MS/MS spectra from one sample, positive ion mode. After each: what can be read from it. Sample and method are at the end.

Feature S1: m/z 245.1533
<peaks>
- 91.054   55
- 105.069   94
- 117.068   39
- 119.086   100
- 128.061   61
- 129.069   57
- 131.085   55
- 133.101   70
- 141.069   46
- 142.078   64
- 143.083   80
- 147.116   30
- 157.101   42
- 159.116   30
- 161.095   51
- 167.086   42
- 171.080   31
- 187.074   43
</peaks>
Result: Composition C16H21O2+; not identified further. RT = 3.8 min.
Assigned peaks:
  91.054 C7H7+ (C9H14O2 lost)
  105.069 C8H9+ (C8H12O2 lost)
  119.086 C9H11+ (C7H10O2 lost)
  128.061 C10H8+•
  129.069 C10H9+ (C6H12O2 lost)
  131.085 C10H11+ (C6H10O2 lost)
  133.101 C10H13+ (C6H8O2 lost)
  141.069 C11H9+ (C5H12O2 lost)
  142.078 C11H10+•
  147.116 C11H15+ (C5H6O2 lost)
  157.101 C12H13+ (C4H8O2 lost)
  159.116 C12H15+ (C4H6O2 lost)
  161.095 C11H13O+ (C5H8O lost)
  167.086 C13H11+ (C3H10O2 lost)
  171.080 C12H11O+ (C4H10O lost)
  187.074 C12H11O2+ (C4H10 lost)

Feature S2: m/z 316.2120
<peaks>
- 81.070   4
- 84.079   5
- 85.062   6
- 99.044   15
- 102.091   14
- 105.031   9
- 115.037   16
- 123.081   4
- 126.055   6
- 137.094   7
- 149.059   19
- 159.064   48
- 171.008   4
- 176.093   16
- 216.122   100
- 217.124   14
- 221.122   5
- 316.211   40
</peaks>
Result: C16H30NO5+; most likely C16H29NO5 as [M+H]+. No structure assigned. RT = 1.6 min.
Assigned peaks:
  99.044 C5H7O2+
  102.091 C5H12NO+
  126.055 C6H8NO2+ (C10H22O3 lost)
  149.059 C9H9O2+ (C7H21NO3 lost)
  159.064 C7H11O4+ (C9H19NO lost)
  216.122 C10H18NO4+ (C6H12O lost)
  316.211 C16H30NO5+ precursor
Chance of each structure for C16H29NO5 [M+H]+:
  62% COC(=O)CCC(=O)OCCN1C(C)(C)CC(O)CC1(C)C
  6% C=C(CC(=O)OC)OOCCN1C(C)(C)CC(O)CC1(C)C
  3% COC(=O)CCC(=O)OCCN1C(C)(C)CCC(O)C1(C)C
  29% not listed

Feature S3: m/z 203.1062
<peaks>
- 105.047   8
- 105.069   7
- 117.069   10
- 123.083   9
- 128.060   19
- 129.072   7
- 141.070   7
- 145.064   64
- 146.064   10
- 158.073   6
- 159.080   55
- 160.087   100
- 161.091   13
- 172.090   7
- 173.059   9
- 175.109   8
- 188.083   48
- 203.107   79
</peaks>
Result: Composition C13H15O2+; not identified further. RT = 3.6 min.
Assigned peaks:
  105.069 C8H9+ (C5H6O2 lost)
  117.069 C9H9+ (C4H6O2 lost)
  141.070 C11H9+ (C2H6O2 lost)
  145.064 C10H9O+ (C3H6O lost)
  159.080 C11H11O+ (C2H4O lost)
  160.087 C11H12O+•
  173.059 C11H9O2+ (C2H6 lost)
  188.083 C12H12O2+•
  203.107 C13H15O2+ precursor
Chance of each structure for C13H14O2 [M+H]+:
  15% 2,3,5,7-tetramethylchromen-4-one, Cc1cc(C)c2c(=O)c(C)c(C)oc2c1
  9% 2,3,6,7-tetramethylchromen-4-one, Cc1cc2oc(C)c(C)c(=O)c2cc1C
  76% not listed

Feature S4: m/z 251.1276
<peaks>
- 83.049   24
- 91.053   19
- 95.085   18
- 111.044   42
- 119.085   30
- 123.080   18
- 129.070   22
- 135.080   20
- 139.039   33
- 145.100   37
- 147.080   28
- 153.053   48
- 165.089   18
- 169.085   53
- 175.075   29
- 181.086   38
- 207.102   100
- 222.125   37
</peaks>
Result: C14H19O4+; most likely C14H18O4 as [M+H]+. No structure assigned. RT = 3.7 min.
Assigned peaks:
  83.049 C5H7O+ (C9H12O3 lost)
  91.053 C7H7+ (C7H12O4 lost)
  95.085 C7H11+ (C7H8O4 lost)
  111.044 C6H7O2+ (C8H12O2 lost)
  119.085 C9H11+ (C5H8O4 lost)
  129.070 C10H9+ (C4H10O4 lost)
  135.080 C9H11O+ (C5H8O3 lost)
  139.039 C7H7O3+ (C7H12O lost)
  145.100 C11H13+ (C3H6O4 lost)
  147.080 C10H11O+ (C4H8O3 lost)
  169.085 C9H13O3+ (C5H6O lost)
  175.075 C11H11O2+ (C3H8O2 lost)
  181.086 C10H13O3+ (C4H6O lost)
  207.102 C12H15O3+ (C2H4O lost)
  222.125 C13H18O3+•

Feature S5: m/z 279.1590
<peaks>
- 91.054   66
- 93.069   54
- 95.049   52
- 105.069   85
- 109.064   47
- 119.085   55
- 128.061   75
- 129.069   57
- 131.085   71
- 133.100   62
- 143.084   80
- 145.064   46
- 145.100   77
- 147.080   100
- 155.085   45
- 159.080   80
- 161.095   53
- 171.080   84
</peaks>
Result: C16H23O4+; most likely C16H22O4 as [M+H]+. No structure assigned. RT = 2.9 min.
Assigned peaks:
  91.054 C7H7+ (C9H16O4 lost)
  93.069 C7H9+ (C9H14O4 lost)
  95.049 C6H7O+ (C10H16O3 lost)
  105.069 C8H9+ (C8H14O4 lost)
  109.064 C7H9O+ (C9H14O3 lost)
  119.085 C9H11+ (C7H12O4 lost)
  128.061 C10H8+•
  129.069 C10H9+ (C6H14O4 lost)
  131.085 C10H11+ (C6H12O4 lost)
  133.100 C10H13+ (C6H10O4 lost)
  143.084 C11H11+ (C5H12O4 lost)
  145.064 C10H9O+ (C6H14O3 lost)
  145.100 C11H13+ (C5H10O4 lost)
  147.080 C10H11O+ (C6H12O3 lost)
  159.080 C11H11O+ (C5H12O3 lost)
  161.095 C11H13O+ (C5H10O3 lost)

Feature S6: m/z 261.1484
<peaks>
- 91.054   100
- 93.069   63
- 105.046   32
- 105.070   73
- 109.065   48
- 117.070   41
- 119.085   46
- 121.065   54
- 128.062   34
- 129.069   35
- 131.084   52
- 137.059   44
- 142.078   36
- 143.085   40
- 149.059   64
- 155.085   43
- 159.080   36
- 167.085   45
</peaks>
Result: Composition C16H21O3+; not identified further. RT = 3.8 min.
Assigned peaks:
  91.054 C7H7+ (C9H14O3 lost)
  93.069 C7H9+ (C9H12O3 lost)
  105.070 C8H9+ (C8H12O3 lost)
  109.065 C7H9O+ (C9H12O2 lost)
  117.070 C9H9+ (C7H12O3 lost)
  119.085 C9H11+ (C7H10O3 lost)
  121.065 C8H9O+ (C8H12O2 lost)
  128.062 C10H8+•
  129.069 C10H9+ (C6H12O3 lost)
  131.084 C10H11+ (C6H10O3 lost)
  142.078 C11H10+•
  143.085 C11H11+ (C5H10O3 lost)
  149.059 C9H9O2+ (C7H12O lost)
  155.085 C12H11+ (C4H10O3 lost)
  159.080 C11H11O+ (C5H10O2 lost)
  167.085 C13H11+ (C3H10O3 lost)

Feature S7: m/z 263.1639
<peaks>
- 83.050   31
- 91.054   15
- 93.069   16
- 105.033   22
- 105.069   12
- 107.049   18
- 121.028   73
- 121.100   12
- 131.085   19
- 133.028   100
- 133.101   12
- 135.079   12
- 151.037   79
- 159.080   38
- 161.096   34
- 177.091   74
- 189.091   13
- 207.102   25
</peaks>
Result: Composition C16H23O3+; not identified further. RT = 4.2 min.
Assigned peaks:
  83.050 C5H7O+ (C11H16O2 lost)
  91.054 C7H7+ (C9H16O3 lost)
  93.069 C7H9+ (C9H14O3 lost)
  105.033 C7H5O+ (C9H18O2 lost)
  105.069 C8H9+ (C8H14O3 lost)
  107.049 C7H7O+ (C9H16O2 lost)
  121.028 C7H5O2+ (C9H18O lost)
  121.100 C9H13+ (C7H10O3 lost)
  131.085 C10H11+ (C6H12O3 lost)
  133.028 C8H5O2+ (C8H18O lost)
  133.101 C10H13+ (C6H10O3 lost)
  135.079 C9H11O+ (C7H12O2 lost)
  151.037 C8H7O3+ (C8H16 lost)
  159.080 C11H11O+ (C5H12O2 lost)
  161.096 C11H13O+ (C5H10O2 lost)
  177.091 C11H13O2+ (C5H10O lost)
  189.091 C12H13O2+ (C4H10O lost)
  207.102 C12H15O3+ (C4H8 lost)

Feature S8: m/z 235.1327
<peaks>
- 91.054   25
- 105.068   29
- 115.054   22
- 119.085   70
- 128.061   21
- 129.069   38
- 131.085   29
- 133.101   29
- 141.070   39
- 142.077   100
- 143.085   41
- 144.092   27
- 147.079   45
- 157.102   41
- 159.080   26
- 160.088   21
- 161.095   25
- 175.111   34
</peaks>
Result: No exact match. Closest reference: Aerugidiol, CC1=CC(=O)C(=C(C)C)CC2C(C)(O)CCC12O ([M+H-H2O]+ 233.1536), shifted by +1.9793 (+O -CH2). That gives C14H19O3+. The scaffold is a hypothesis. RT = 4.5 min.
Assigned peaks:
  91.054 C7H7+ (C7H12O3 lost)
  105.068 C8H9+ (C6H10O3 lost)
  115.054 C9H7+ (C5H12O3 lost)
  119.085 C9H11+ (C5H8O3 lost)
  128.061 C10H8+•
  129.069 C10H9+ (C4H10O3 lost)
  131.085 C10H11+ (C4H8O3 lost)
  133.101 C10H13+ (C4H6O3 lost)
  141.070 C11H9+ (C3H10O3 lost)
  142.077 C11H10+•
  143.085 C11H11+ (C3H8O3 lost)
  144.092 C11H12+•
  147.079 C10H11O+ (C4H8O2 lost)
  157.102 C12H13+ (C2H6O3 lost)
  159.080 C11H11O+ (C3H8O2 lost)
  160.088 C11H12O+•
  161.095 C11H13O+ (C3H6O2 lost)
  175.111 C12H15O+ (C2H4O2 lost)

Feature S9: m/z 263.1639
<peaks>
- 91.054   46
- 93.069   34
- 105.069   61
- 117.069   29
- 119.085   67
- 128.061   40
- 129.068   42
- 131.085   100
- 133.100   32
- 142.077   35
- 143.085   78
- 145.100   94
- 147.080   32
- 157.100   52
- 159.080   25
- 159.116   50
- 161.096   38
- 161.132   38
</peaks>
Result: Composition C16H23O3+; not identified further. RT = 3.9 min.
Assigned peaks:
  91.054 C7H7+ (C9H16O3 lost)
  93.069 C7H9+ (C9H14O3 lost)
  105.069 C8H9+ (C8H14O3 lost)
  117.069 C9H9+ (C7H14O3 lost)
  119.085 C9H11+ (C7H12O3 lost)
  128.061 C10H8+•
  129.068 C10H9+ (C6H14O3 lost)
  131.085 C10H11+ (C6H12O3 lost)
  133.100 C10H13+ (C6H10O3 lost)
  142.077 C11H10+•
  143.085 C11H11+ (C5H12O3 lost)
  145.100 C11H13+ (C5H10O3 lost)
  147.080 C10H11O+ (C6H12O2 lost)
  157.100 C12H13+ (C4H10O3 lost)
  159.080 C11H11O+ (C5H12O2 lost)
  159.116 C12H15+ (C4H8O3 lost)
  161.096 C11H13O+ (C5H10O2 lost)
  161.132 C12H17+ (C4H6O3 lost)

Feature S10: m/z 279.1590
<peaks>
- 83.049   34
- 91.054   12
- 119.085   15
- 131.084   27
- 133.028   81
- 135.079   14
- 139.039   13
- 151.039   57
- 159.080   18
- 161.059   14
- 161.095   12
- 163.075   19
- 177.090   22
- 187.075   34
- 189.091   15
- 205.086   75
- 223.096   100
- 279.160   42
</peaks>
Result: C16H23O4+; most likely C16H22O4 as [M+H]+. No structure assigned. RT = 3.5 min.
Assigned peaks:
  83.049 C5H7O+ (C11H16O3 lost)
  91.054 C7H7+ (C9H16O4 lost)
  119.085 C9H11+ (C7H12O4 lost)
  131.084 C10H11+ (C6H12O4 lost)
  133.028 C8H5O2+ (C8H18O2 lost)
  135.079 C9H11O+ (C7H12O3 lost)
  139.039 C7H7O3+ (C9H16O lost)
  151.039 C8H7O3+ (C8H16O lost)
  159.080 C11H11O+ (C5H12O3 lost)
  161.059 C10H9O2+ (C6H14O2 lost)
  161.095 C11H13O+ (C5H10O3 lost)
  163.075 C10H11O2+ (C6H12O2 lost)
  177.090 C11H13O2+ (C5H10O2 lost)
  189.091 C12H13O2+ (C4H10O2 lost)
  205.086 C12H13O3+ (C4H10O lost)
  223.096 C12H15O4+ (C4H8 lost)
  279.160 C16H23O4+ precursor

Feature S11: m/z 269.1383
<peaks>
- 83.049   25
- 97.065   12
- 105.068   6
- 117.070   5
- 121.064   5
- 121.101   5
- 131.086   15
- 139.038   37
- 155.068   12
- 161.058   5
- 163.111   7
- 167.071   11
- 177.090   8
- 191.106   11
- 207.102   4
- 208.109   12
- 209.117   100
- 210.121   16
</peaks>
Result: C14H21O5+; most likely C14H20O5 as [M+H]+. No structure assigned. RT = 3.1 min.
Assigned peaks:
  83.049 C5H7O+ (C9H14O4 lost)
  97.065 C6H9O+ (C8H12O4 lost)
  117.070 C9H9+ (C5H12O5 lost)
  121.064 C8H9O+ (C6H12O4 lost)
  121.101 C9H13+ (C5H8O5 lost)
  131.086 C10H11+ (C4H10O5 lost)
  139.038 C7H7O3+ (C7H14O2 lost)
  163.111 C11H15O+ (C3H6O4 lost)
  167.071 C9H11O3+ (C5H10O2 lost)
  177.090 C11H13O2+ (C3H8O3 lost)
  191.106 C12H15O2+ (C2H6O3 lost)
  207.102 C12H15O3+ (C2H6O2 lost)
  208.109 C12H16O3+•
  209.117 C12H17O3+ (C2H4O2 lost)

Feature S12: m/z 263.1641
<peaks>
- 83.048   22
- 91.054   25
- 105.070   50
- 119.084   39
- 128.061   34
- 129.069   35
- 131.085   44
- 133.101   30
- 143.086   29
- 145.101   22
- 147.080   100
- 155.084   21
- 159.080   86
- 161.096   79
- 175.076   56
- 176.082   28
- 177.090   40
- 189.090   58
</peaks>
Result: Composition C16H23O3+; not identified further. RT = 3.1 min.
Assigned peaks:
  83.048 C5H7O+ (C11H16O2 lost)
  91.054 C7H7+ (C9H16O3 lost)
  105.070 C8H9+ (C8H14O3 lost)
  119.084 C9H11+ (C7H12O3 lost)
  128.061 C10H8+•
  129.069 C10H9+ (C6H14O3 lost)
  131.085 C10H11+ (C6H12O3 lost)
  133.101 C10H13+ (C6H10O3 lost)
  143.086 C11H11+ (C5H12O3 lost)
  145.101 C11H13+ (C5H10O3 lost)
  147.080 C10H11O+ (C6H12O2 lost)
  159.080 C11H11O+ (C5H12O2 lost)
  161.096 C11H13O+ (C5H10O2 lost)
  175.076 C11H11O2+ (C5H12O lost)
  176.082 C11H12O2+•
  177.090 C11H13O2+ (C5H10O lost)
  189.090 C12H13O2+ (C4H10O lost)

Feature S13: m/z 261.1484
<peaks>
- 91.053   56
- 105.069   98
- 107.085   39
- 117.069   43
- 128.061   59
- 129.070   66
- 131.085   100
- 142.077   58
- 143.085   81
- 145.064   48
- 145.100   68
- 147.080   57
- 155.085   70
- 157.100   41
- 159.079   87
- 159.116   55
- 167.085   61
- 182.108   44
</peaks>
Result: Composition C16H21O3+; not identified further. RT = 3.4 min.
Assigned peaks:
  91.053 C7H7+ (C9H14O3 lost)
  105.069 C8H9+ (C8H12O3 lost)
  107.085 C8H11+ (C8H10O3 lost)
  117.069 C9H9+ (C7H12O3 lost)
  128.061 C10H8+•
  129.070 C10H9+ (C6H12O3 lost)
  131.085 C10H11+ (C6H10O3 lost)
  142.077 C11H10+•
  143.085 C11H11+ (C5H10O3 lost)
  145.064 C10H9O+ (C6H12O2 lost)
  145.100 C11H13+ (C5H8O3 lost)
  147.080 C10H11O+ (C6H10O2 lost)
  155.085 C12H11+ (C4H10O3 lost)
  157.100 C12H13+ (C4H8O3 lost)
  159.079 C11H11O+ (C5H10O2 lost)
  159.116 C12H15+ (C4H6O3 lost)
  167.085 C13H11+ (C3H10O3 lost)
  182.108 C14H14+•

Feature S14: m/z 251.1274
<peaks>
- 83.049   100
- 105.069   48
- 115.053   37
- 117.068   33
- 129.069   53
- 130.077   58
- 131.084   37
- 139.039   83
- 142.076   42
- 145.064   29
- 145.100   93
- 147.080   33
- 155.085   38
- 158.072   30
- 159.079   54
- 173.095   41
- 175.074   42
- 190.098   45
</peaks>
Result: C14H19O4+; most likely C14H18O4 as [M+H]+. No structure assigned. RT = 3.6 min.
Assigned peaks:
  83.049 C5H7O+ (C9H12O3 lost)
  105.069 C8H9+ (C6H10O4 lost)
  115.053 C9H7+ (C5H12O4 lost)
  129.069 C10H9+ (C4H10O4 lost)
  130.077 C10H10+•
  131.084 C10H11+ (C4H8O4 lost)
  139.039 C7H7O3+ (C7H12O lost)
  145.064 C10H9O+ (C4H10O3 lost)
  145.100 C11H13+ (C3H6O4 lost)
  147.080 C10H11O+ (C4H8O3 lost)
  155.085 C12H11+ (C2H8O4 lost)
  158.072 C11H10O+•
  159.079 C11H11O+ (C3H8O3 lost)
  173.095 C12H13O+ (C2H6O3 lost)
  175.074 C11H11O2+ (C3H8O2 lost)
  190.098 C12H14O2+•

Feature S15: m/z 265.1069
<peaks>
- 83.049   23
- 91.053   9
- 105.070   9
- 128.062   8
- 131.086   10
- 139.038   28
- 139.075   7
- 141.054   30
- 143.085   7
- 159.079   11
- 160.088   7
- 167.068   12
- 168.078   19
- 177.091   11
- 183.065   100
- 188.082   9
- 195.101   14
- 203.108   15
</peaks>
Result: C14H17O5+; most likely C14H16O5 as [M+H]+. No structure assigned. RT = 3.7 min.
Assigned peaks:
  83.049 C5H7O+ (C9H10O4 lost)
  91.053 C7H7+ (C7H10O5 lost)
  105.070 C8H9+ (C6H8O5 lost)
  131.086 C10H11+ (C4H6O5 lost)
  139.038 C7H7O3+ (C7H10O2 lost)
  139.075 C8H11O2+ (C6H6O3 lost)
  141.054 C7H9O3+ (C7H8O2 lost)
  143.085 C11H11+ (C3H6O5 lost)
  159.079 C11H11O+ (C3H6O4 lost)
  168.078 C9H12O3+•
  177.091 C11H13O2+ (C3H4O3 lost)
  183.065 C9H11O4+ (C5H6O lost)
  195.101 C11H15O3+ (C3H2O2 lost)
  203.108 C13H15O2+ (CH2O3 lost)
Chance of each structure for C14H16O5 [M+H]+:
  11% Infectopyrone, COc1cc(C(C)=CC(C)=CC(=O)O)oc(=O)c1C
  5% COc1cc(C2(C)OC2C=CC(C)=O)oc(=O)c1C (in silico)
  3% COc1cc(C(C)C2OC(=O)C=C2C)oc(=O)c1C
  81% not listed

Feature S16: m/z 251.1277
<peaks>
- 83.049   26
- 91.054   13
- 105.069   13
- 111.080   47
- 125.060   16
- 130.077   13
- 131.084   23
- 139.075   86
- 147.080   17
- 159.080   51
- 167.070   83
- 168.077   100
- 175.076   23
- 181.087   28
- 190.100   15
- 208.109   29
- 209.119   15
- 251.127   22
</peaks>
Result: C14H19O4+; most likely C14H18O4 as [M+H]+. No structure assigned. RT = 3.7 min.
Assigned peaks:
  83.049 C5H7O+ (C9H12O3 lost)
  91.054 C7H7+ (C7H12O4 lost)
  105.069 C8H9+ (C6H10O4 lost)
  111.080 C7H11O+ (C7H8O3 lost)
  125.060 C7H9O2+ (C7H10O2 lost)
  130.077 C10H10+•
  131.084 C10H11+ (C4H8O4 lost)
  139.075 C8H11O2+ (C6H8O2 lost)
  147.080 C10H11O+ (C4H8O3 lost)
  159.080 C11H11O+ (C3H8O3 lost)
  167.070 C9H11O3+ (C5H8O lost)
  168.077 C9H12O3+•
  175.076 C11H11O2+ (C3H8O2 lost)
  208.109 C12H16O3+•
  251.127 C14H19O4+ precursor

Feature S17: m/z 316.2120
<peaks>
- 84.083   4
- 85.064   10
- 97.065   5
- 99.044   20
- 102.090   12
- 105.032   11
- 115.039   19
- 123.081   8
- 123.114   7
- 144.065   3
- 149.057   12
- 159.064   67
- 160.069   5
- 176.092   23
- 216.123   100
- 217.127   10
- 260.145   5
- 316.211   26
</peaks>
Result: C16H30NO5+; most likely C16H29NO5 as [M+H]+. No structure assigned. RT = 1.6 min.
Assigned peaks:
  85.064 C5H9O+
  97.065 C6H9O+
  99.044 C5H7O2+
  102.090 C5H12NO+
  105.032 C7H5O+
  115.039 C5H7O3+
  159.064 C7H11O4+ (C9H19NO lost)
  176.092 C7H14NO4+ (C9H16O lost)
  216.123 C10H18NO4+ (C6H12O lost)
  316.211 C16H30NO5+ precursor
Chance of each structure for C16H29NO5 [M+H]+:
  63% COC(=O)CCC(=O)OCCN1C(C)(C)CC(O)CC1(C)C
  6% C=C(CC(=O)OC)OOCCN1C(C)(C)CC(O)CC1(C)C
  3% COC(=O)CCC(=O)OCCN1C(C)(C)CCC(O)C1(C)C
  28% not listed

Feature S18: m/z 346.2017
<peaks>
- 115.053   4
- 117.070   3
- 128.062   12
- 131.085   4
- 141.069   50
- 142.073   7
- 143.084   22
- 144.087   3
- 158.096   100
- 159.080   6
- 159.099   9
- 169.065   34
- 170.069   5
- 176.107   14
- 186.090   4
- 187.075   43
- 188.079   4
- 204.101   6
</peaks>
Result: Composition C20H28NO4+; not identified further. RT = 3.7 min.
Assigned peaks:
  128.062 C10H8+•
  141.069 C11H9+
  158.096 C11H12N+ (C9H16O4 lost)
  159.080 C11H11O+ (C9H17NO3 lost)
  169.065 C12H9O+ (C8H19NO3 lost)
  176.107 C11H14NO+ (C9H14O3 lost)
  187.075 C12H11O2+ (C8H17NO2 lost)
  204.101 C12H14NO2+ (C8H14O2 lost)

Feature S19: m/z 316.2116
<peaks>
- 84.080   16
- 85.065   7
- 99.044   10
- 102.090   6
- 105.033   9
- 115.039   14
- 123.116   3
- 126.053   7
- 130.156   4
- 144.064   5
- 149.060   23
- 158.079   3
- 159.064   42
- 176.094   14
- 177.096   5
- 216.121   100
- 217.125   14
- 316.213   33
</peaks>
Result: C16H30NO5+; most likely C16H29NO5 as [M+H]+. No structure assigned. RT = 1.6 min.
Assigned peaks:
  84.080 C5H10N+
  85.065 C5H9O+
  99.044 C5H7O2+
  102.090 C5H12NO+
  105.033 C7H5O+
  115.039 C5H7O3+
  144.064 C6H10NO3+ (C10H20O2 lost)
  149.060 C9H9O2+ (C7H21NO3 lost)
  159.064 C7H11O4+ (C9H19NO lost)
  216.121 C10H18NO4+ (C6H12O lost)
  316.213 C16H30NO5+ precursor
Chance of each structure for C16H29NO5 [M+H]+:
  62% COC(=O)CCC(=O)OCCN1C(C)(C)CC(O)CC1(C)C
  6% C=C(CC(=O)OC)OOCCN1C(C)(C)CC(O)CC1(C)C
  3% COC(=O)CCC(=O)OCCN1C(C)(C)CCC(O)C1(C)C
  29% not listed

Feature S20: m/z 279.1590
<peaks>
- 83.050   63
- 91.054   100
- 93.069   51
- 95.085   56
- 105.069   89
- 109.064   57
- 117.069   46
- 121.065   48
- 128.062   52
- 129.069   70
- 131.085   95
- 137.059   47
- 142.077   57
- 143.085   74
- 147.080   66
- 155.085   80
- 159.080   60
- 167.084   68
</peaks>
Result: C16H23O4+; most likely C16H22O4 as [M+H]+. No structure assigned. RT = 3.1 min.
Assigned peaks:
  83.050 C5H7O+ (C11H16O3 lost)
  91.054 C7H7+ (C9H16O4 lost)
  93.069 C7H9+ (C9H14O4 lost)
  95.085 C7H11+ (C9H12O4 lost)
  105.069 C8H9+ (C8H14O4 lost)
  109.064 C7H9O+ (C9H14O3 lost)
  117.069 C9H9+ (C7H14O4 lost)
  121.065 C8H9O+ (C8H14O3 lost)
  128.062 C10H8+•
  129.069 C10H9+ (C6H14O4 lost)
  131.085 C10H11+ (C6H12O4 lost)
  142.077 C11H10+•
  143.085 C11H11+ (C5H12O4 lost)
  147.080 C10H11O+ (C6H12O3 lost)
  159.080 C11H11O+ (C5H12O3 lost)
  167.084 C13H11+ (C3H12O4 lost)

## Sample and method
Organism or sample type: Westerdykella centenaria
Instrument: impact HD
Preparation in this study: Fungi grown on Cheerios-based solid medium, extracted, and analysed by LC-MS/MS on a Bruker impact HD QTOF.
Medium: Cheerios-based medium
Material: fungal culture extract
Title: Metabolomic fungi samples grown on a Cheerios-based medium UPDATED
Tags: Metabolomic, fungi, Microbes, Cheerios
Accession: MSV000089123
